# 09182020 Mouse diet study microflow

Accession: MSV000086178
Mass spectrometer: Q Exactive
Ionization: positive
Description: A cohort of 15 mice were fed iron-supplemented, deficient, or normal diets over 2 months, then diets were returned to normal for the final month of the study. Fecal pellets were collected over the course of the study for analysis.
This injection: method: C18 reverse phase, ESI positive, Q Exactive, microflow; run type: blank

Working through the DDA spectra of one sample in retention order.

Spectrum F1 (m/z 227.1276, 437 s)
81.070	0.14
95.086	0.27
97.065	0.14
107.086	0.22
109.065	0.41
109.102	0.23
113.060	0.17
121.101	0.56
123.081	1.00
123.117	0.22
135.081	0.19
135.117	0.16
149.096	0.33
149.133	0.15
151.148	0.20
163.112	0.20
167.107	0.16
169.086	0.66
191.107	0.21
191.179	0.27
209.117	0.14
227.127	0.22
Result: C12H19O4+; most likely C12H18O4 as [M+H]+. No structure assigned.
Annotated peaks: 227.127 precursor; 209.117 C12H17O3+ loss of H2O; 191.107 C12H15O2+ loss of 2 H2O; 169.086 C9H13O3+ loss of C3H6O; 167.107 C10H15O2+ loss of C2H4O2; 163.112 C11H15O+ loss of CH2O2 + H2O; 149.133 C11H17+ loss of CH2O4; 149.096 C10H13O+ loss of C2H6O3; 135.081 C9H11O+ loss of C3H8O3; 113.060 C6H9O2+ loss of C6H10O2; 109.102 C8H13+ loss of C4H6O4; 109.065 C7H9O+ loss of C5H10O3; 107.086 C8H11+ loss of C4H8O4; 97.065 C6H9O+ loss of C6H10O3; 95.086 C7H11+ loss of C5H8O4; 81.070 C6H9+ loss of C6H10O4

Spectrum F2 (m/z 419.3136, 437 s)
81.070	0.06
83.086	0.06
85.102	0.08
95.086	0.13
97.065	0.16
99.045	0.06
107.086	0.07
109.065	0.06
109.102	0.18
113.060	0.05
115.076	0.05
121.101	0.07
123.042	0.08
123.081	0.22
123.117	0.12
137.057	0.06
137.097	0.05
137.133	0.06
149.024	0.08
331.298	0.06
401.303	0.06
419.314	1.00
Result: C24H44NaO4+; most likely C24H44O4 as [M+Na]+. No structure assigned.
Annotated peaks: 419.314 precursor; 401.303 C24H42NaO3+ loss of H2O; 331.298 C21H40NaO+ loss of C3H4O3; 137.133 C10H17+; 137.057 C6H10NaO2+; 115.076 C6H11O2+; 113.060 C6H9O2+; 109.102 C8H13+; 109.065 C7H9O+; 107.086 C8H11+; 99.045 C5H7O2+; 97.065 C6H9O+; 95.086 C7H11+; 85.102 C6H13+; 83.086 C6H11+; 81.070 C6H9+

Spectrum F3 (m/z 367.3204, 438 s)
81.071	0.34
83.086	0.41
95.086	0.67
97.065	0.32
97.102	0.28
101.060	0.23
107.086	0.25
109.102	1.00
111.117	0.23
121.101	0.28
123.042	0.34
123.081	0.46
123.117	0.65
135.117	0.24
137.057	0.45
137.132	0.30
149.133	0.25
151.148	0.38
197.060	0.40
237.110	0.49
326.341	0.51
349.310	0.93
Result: Ion formula C23H43O3+; adduct and structure open.
Annotated peaks: 349.310 C23H41O2+ loss of H2O; 151.148 C11H19+; 149.133 C11H17+; 137.132 C10H17+; 111.117 C8H15+; 109.102 C8H13+; 107.086 C8H11+; 101.060 C5H9O2+; 97.102 C7H13+; 97.065 C6H9O+; 95.086 C7H11+; 83.086 C6H11+; 81.071 C6H9+

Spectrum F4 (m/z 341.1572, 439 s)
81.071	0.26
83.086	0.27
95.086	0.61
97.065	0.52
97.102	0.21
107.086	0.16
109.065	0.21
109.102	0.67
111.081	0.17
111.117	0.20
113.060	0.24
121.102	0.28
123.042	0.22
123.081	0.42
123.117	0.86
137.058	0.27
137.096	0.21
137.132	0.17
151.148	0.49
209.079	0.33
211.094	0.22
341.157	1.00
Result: Ion formula C15H26NaO7+; adduct and structure open. Another ion of the same compound would help confirm this.
Annotated peaks: 341.157 precursor; 211.094 C9H16NaO4+ loss of C6H10O3; 209.079 C9H14NaO4+ loss of C6H12O3; 151.148 C11H19+ loss of C4H7NaO7; 137.132 C10H17+; 137.058 C6H10NaO2+; 113.060 C6H9O2+; 111.117 C8H15+; 111.081 C7H11O+; 109.102 C8H13+; 109.065 C7H9O+; 107.086 C8H11+; 97.102 C7H13+; 97.065 C6H9O+; 95.086 C7H11+; 83.086 C6H11+; 81.071 C6H9+

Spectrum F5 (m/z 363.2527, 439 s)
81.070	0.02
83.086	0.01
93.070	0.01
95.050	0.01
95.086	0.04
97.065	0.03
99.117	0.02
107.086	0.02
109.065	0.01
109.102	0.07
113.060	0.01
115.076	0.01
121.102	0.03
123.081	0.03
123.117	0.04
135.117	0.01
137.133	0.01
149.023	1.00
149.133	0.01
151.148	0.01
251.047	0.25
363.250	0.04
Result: C22H35O4+; most likely C22H34O4 as [M+H]+. No structure assigned. Class: Benzene and substituted derivatives.
Candidates for C22H34O4 [M+H]+, with the chance of each: Diheptyl phthalate, CCCCCCCOC(=O)c1ccccc1C(=O)OCCCCCCC 9%; 2-tetradecoxycarbonylbenzoic acid, CCCCCCCCCCCCCCOC(=O)c1ccccc1C(=O)O 5%; Diisoheptyl phthalate, CC(C)CCCCOC(=O)c1ccccc1C(=O)OCCCCC(C)C 4%; other 82%
Annotated peaks: 149.023 C8H5O3+; 109.102 C8H13+; 95.086 C7H11+

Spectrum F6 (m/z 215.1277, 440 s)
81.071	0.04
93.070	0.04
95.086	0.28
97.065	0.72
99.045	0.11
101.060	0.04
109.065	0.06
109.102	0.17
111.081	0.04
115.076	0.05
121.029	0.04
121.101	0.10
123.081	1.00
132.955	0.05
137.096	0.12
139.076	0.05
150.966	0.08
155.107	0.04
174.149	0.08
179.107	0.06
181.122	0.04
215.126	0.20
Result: Ion formula C11H19O4+; adduct and structure open.
Annotated peaks: 215.126 precursor; 179.107 C11H15O2+ loss of 2 H2O; 139.076 C8H11O2+ loss of C3H8O2; 115.076 C6H11O2+ loss of C5H8O2; 109.102 C8H13+ loss of C3H6O4; 109.065 C7H9O+ loss of C4H10O3; 101.060 C5H9O2+ loss of C6H10O2; 99.045 C5H7O2+ loss of C6H12O2; 97.065 C6H9O+ loss of C5H10O3; 95.086 C7H11+ loss of C4H8O4; 81.071 C6H9+ loss of C5H10O4

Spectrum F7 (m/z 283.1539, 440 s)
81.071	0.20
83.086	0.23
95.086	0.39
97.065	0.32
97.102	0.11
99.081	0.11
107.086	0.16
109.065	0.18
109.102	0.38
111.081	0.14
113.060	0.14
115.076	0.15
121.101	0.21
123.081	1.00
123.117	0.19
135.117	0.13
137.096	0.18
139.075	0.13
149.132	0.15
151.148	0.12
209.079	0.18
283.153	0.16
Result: C15H23O5+; most likely C15H22O5 as [M+H]+. No structure assigned.
Candidates for C15H22O5 [M+H]+, with the chance of each: artemisinin, CC1CCC2C(C)C(=O)OC3OC4(C)CCC1C32OO4 35%; CC(C=CC1(O)C2(C)COC1(C)CC(O)C2)=CC(=O)O 9%; CC1CCC23OOC(C)(O2)C2OC3(C1)C(C)C(=O)C2C 5%; other 51%
Annotated peaks: 283.153 precursor; 151.148 C11H19+ loss of C4H4O5; 149.132 C11H17+ loss of C4H6O5; 139.075 C8H11O2+ loss of C7H12O3; 115.076 C6H11O2+ loss of C9H12O3; 113.060 C6H9O2+ loss of C9H14O3; 111.081 C7H11O+ loss of C8H12O4; 109.102 C8H13+ loss of C7H10O5; 109.065 C7H9O+ loss of C8H14O4; 107.086 C8H11+ loss of C7H12O5; 99.081 C6H11O+ loss of C9H12O4; 97.102 C7H13+ loss of C8H10O5; 97.065 C6H9O+ loss of C9H14O4; 95.086 C7H11+ loss of C8H12O5; 83.086 C6H11+; 81.071 C6H9+

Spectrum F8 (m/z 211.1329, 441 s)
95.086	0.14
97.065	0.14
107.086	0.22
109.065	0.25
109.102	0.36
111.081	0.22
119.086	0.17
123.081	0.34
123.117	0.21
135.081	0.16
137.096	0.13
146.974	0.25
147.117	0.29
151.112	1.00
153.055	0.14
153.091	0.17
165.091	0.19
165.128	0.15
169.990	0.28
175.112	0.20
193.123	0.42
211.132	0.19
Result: C12H19O3+; most likely C12H18O3 as [M+H]+. No structure assigned.
Annotated peaks: 211.132 precursor; 193.123 C12H17O2+ loss of H2O; 175.112 C12H15O+ loss of 2 H2O; 165.128 C11H17O+ loss of CH2O2; 165.091 C10H13O2+ loss of C2H6O; 153.091 C9H13O2+ loss of C3H6O; 153.055 C8H9O3+ loss of C4H10; 151.112 C10H15O+ loss of C2H4O2; 147.117 C11H15+ loss of CH2O2 + H2O; 135.081 C9H11O+ loss of C3H8O2; 119.086 C9H11+ loss of C3H8O3; 111.081 C7H11O+ loss of C5H8O2; 109.102 C8H13+ loss of C4H6O3; 109.065 C7H9O+ loss of C5H10O2; 107.086 C8H11+ loss of C4H8O3; 97.065 C6H9O+ loss of C6H10O2; 95.086 C7H11+ loss of C5H8O3
